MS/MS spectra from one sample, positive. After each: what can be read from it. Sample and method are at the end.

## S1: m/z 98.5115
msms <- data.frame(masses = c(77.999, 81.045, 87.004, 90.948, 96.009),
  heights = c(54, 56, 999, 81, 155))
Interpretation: No confident match or formula. It comes off at 260 s.

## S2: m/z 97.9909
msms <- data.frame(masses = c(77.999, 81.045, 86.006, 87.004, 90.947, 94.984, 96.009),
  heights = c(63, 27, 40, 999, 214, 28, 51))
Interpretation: Unknown. It comes off at 263 s.

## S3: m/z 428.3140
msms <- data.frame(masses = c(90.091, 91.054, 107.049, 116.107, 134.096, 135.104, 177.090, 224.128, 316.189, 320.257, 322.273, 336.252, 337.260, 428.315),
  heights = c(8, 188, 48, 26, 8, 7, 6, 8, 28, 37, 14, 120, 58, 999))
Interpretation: Ion formula C27H42NO3+; adduct and structure open. It comes off at 265 s.
Peaks:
m/z 428.315 C27H42NO3+ precursor
m/z 337.260 C20H35NO3+•
m/z 336.252 C20H34NO3+
m/z 322.273 C20H36NO2+
m/z 320.257 C20H34NO2+
m/z 316.189 C19H26NO3+
m/z 224.128 C12H18NO3+
m/z 134.096 C9H12N+
m/z 116.107 C6H14NO+
m/z 107.049 C7H7O+
m/z 91.054 C7H7+
m/z 90.091 C4H12NO+

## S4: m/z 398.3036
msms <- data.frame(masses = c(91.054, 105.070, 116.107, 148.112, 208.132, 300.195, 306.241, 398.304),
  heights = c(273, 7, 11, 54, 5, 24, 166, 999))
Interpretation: Ion formula C26H40NO2+; adduct and structure open. Class: Benzene and substituted derivatives. It comes off at 267 s.
Peaks:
m/z 398.304 C26H40NO2+ precursor
m/z 306.241 C19H32NO2+
m/z 300.195 C19H26NO2+
m/z 148.112 C10H14N+
m/z 91.054 C7H7+

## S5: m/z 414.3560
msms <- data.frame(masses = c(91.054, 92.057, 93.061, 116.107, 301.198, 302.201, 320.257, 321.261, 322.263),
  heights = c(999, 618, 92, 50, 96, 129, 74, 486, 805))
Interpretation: No annotation. It comes off at 269 s.

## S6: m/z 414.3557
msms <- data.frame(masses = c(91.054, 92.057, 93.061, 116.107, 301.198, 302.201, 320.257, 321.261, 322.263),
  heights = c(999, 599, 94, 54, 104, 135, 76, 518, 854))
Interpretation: Unknown. It comes off at 275 s.

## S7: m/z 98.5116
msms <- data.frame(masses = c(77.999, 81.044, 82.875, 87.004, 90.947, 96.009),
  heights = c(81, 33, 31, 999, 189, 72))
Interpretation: Unknown. It comes off at 296 s.

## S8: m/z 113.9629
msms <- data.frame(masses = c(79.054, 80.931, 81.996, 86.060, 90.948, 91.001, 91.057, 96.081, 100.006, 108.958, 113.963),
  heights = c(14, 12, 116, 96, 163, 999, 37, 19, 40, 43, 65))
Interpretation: No annotation. It comes off at 297 s.

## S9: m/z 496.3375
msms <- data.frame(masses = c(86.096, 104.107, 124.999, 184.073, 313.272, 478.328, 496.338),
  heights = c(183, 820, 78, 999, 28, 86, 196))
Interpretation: Level 3: LPC 16:0 | C24H50NO7P | [M+H]+. It comes off at 301 s.
Peaks:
m/z 496.338 C24H51NO7P+ precursor
m/z 478.328 C24H49NO6P+
m/z 184.073 C5H15NO4P+
m/z 124.999 C2H6O4P+
m/z 104.107 C5H14NO+
m/z 86.096 C5H12N+

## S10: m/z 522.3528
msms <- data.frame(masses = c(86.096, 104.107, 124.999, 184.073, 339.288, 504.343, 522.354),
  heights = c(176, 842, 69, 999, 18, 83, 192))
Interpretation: LPC 18:1, C26H52NO7P, [M+H]+; lysophosphatidylcholine by its class-specific fragments. The chain is known only by its carbons and double bonds. It comes off at 310 s.
Peaks:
m/z 522.354 C26H53NO7P+ precursor
m/z 504.343 C26H51NO6P+
m/z 184.073 C5H15NO4P+
m/z 124.999 C2H6O4P+
m/z 104.107 C5H14NO+
m/z 86.096 C5H12N+

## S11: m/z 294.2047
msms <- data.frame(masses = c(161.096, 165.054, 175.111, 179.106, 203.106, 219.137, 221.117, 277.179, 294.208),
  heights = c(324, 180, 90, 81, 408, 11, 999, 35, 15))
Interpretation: Ion formula C17H28NO3+; adduct and structure open. Class: Benzene and substituted derivatives. It comes off at 312 s.
Peaks:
m/z 294.208 C17H28NO3+ precursor
m/z 221.117 C13H17O3+
m/z 179.106 C11H15O2+
m/z 175.111 C12H15O+
m/z 165.054 C9H9O3+
m/z 161.096 C11H13O+

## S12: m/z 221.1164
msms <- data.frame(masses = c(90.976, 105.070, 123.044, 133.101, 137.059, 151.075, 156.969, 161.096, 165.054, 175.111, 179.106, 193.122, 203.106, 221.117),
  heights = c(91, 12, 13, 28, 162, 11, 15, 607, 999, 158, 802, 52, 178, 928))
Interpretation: Ion formula C13H17O3+; adduct and structure open. It comes off at 312 s.
Peaks:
m/z 221.117 C13H17O3+ precursor
m/z 203.106 C13H15O2+
m/z 193.122 C12H17O2+
m/z 179.106 C11H15O2+
m/z 175.111 C12H15O+
m/z 165.054 C9H9O3+
m/z 161.096 C11H13O+
m/z 137.059 C8H9O2+

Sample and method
Organism: Homo sapiens
MS platform: Q Exactive
Material: tooth powder
Clinical group: no disease reported
Extract: methanol-water (1:1)
Method: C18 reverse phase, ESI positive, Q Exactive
Title: phase2 1000 teeth
Keywords: Teeth, Stains
